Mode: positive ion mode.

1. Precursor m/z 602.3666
{109.076 = 12 (C6H9N2+); 116.071 = 23 (C5H10NO2+); 136.087 = 53 (C7H10N3+); 183.149 = 62 (C10H19N2O+); 211.144 = 52 (C11H19N2O2+); 249.171 = 52 (C13H21N4O+); 277.167 = 100 (C14H21N4O2+); 326.208 = 39; 487.303 = 23 (C25H39N6O4+ loss of C5H9NO2); 602.365 = 12 (C30H48N7O6+ (precursor))}
-> C30H48N7O6+; most likely C30H47N7O6 as [M+H]+. No structure assigned. Class: Polypeptides. Observed at 4.3 min.

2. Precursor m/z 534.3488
{87.044 = 18 (C4H7O2+); 89.059 = 100 (C4H9O2+); 131.070 = 4 (C6H11O3+); 133.086 = 55; 147.102 = 3 (C7H15O3+); 177.112 = 11 (C8H17O4+)}
-> Level 3: related to the [M+NH4]+ ion of undecaethylene glycol, OCCOCCOCCOCCOCCOCCOCCOCCOCCOCCOCCO, with +CH2 (+14.0157 Da). So [M+NH4]+ of C23H48O12. Probably one more CH2 (methylated form or homolog); the site is not known. The scaffold is a hypothesis. Observed at 4.3 min.

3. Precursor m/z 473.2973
{70.065 = 4; 72.081 = 7 (C4H10N+); 86.096 = 100 (C5H12N+); 102.055 = 4; 118.086 = 5 (C5H12NO2+); 197.129 = 6 (C10H17N2O2+); 215.139 = 53 (C10H19N2O3+); 231.171 = 38 (C11H23N2O3+); 243.135 = 51 (C11H19N2O4+); 356.219 = 4}
-> C22H41N4O7+; most likely C22H40N4O7 as [M+H]+. No structure assigned. Observed at 4.3 min.

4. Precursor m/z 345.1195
{70.065 = 100 (C4H8N+); 71.068 = 20; 171.091 = 69 (C11H11N2+ loss of C5H6N2O5); 214.098 = 71 (C12H12N3O+ loss of C4H5NO4); 216.077 = 64 (C11H10N3O2+ loss of C5H7NO3); 243.088 = 28 (C12H11N4O2+ loss of C4H6O3); 260.103 = 22 (C13H14N3O3+ loss of C3H3NO2); 285.099 = 84 (C14H13N4O3+ loss of C2H4O2); 288.098 = 40 (C14H14N3O4+ loss of C2H3NO); 313.094 = 88 (C15H13N4O4+ loss of CH4O)}
-> C16H17N4O5+; most likely C16H16N4O5 as [M+H]+. No structure assigned. Class: Pteridines and derivatives. Observed at 4.3 min.

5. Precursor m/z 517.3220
{70.065 = 6; 86.096 = 3; 87.044 = 13 (C4H7O2+); 89.060 = 100 (C4H9O2+); 131.070 = 3; 133.086 = 55; 177.113 = 8 (C8H17O4+)}
-> The ion is C23H49O12+. Class: Organooxygen compounds. Observed at 4.4 min.

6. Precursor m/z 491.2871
{70.065 = 100 (C4H8N+); 72.081 = 21 (C4H10N+); 86.096 = 23 (C5H12N+); 136.076 = 30 (C8H10NO+); 169.133 = 25 (C9H17N2O+); 197.128 = 17 (C10H17N2O2+); 229.155 = 31 (C11H21N2O3+); 233.129 = 41 (C13H17N2O2+); 261.124 = 18 (C14H17N2O3+); 295.166 = 14 (C15H23N2O4+ loss of C10H16N2O2)}
-> C25H39N4O6+; most likely C25H38N4O6 as [M+H]+. No structure assigned. Class: Polypeptides. Observed at 4.4 min.
Chance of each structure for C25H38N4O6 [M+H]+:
- CCC(C)C(NC(=O)C(Cc1ccc(O)cc1)NC(=O)C1CCCN1C(=O)C(N)C(C)C)C(=O)O (in silico) (0.08)
- CC(C)CC(NC(=O)C(Cc1ccc(O)cc1)NC(=O)C1CCCN1C(=O)C(N)C(C)C)C(=O)O (in silico) (0.06)
- other (0.86)

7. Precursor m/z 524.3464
{70.065 = 61 (C4H8N+); 116.071 = 11 (C5H10NO2+); 169.134 = 100 (C9H17N2O+); 183.149 = 16 (C10H19N2O+); 185.165 = 10 (C10H21N2O+); 197.128 = 72 (C10H17N2O2+); 211.144 = 7 (C11H19N2O2+); 213.160 = 8 (C11H21N2O2+); 312.192 = 14 (C15H26N3O4+); 314.207 = 57 (C15H28N3O4+)}
-> C26H46N5O6+; most likely C26H45N5O6 as [M+H]+. No structure assigned. Class: Polypeptides. Observed at 4.4 min.
Chance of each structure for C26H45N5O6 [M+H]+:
- CC(C)CC(NC(=O)C(N)C(C)C)C(=O)N1CCCC1C(=O)NC(C(=O)N1CCCC1C(=O)O)C(C)C (0.56)
- CCC(C)C(NC(=O)C(N)C(C)C)C(=O)N1CCCC1C(=O)NC(C(=O)N1CCCC1C(=O)O)C(C)C (in silico) (0.03)
- other (0.41)

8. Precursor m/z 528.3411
{72.081 = 7 (C4H10N+); 86.096 = 16 (C5H12N+); 169.134 = 7 (C9H17N2O+); 173.128 = 29 (C8H17N2O2+); 183.149 = 5 (C10H19N2O+); 197.128 = 8 (C10H17N2O2+); 201.123 = 18 (C9H17N2O3+); 215.139 = 100 (C10H19N2O3+); 284.125 = 5 (C12H18N3O5+); 328.223 = 11 (C16H30N3O4+)}
-> C25H46N5O7+; most likely C25H45N5O7 as [M+H]+. No structure assigned. Class: Polypeptides. Observed at 4.4 min.

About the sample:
Organism: Escherichia coli
Acquired on: Orbitrap ID-X
This injection: method: Orbitrap ID-X LC-MS/MS; extract: XAD resin
Project: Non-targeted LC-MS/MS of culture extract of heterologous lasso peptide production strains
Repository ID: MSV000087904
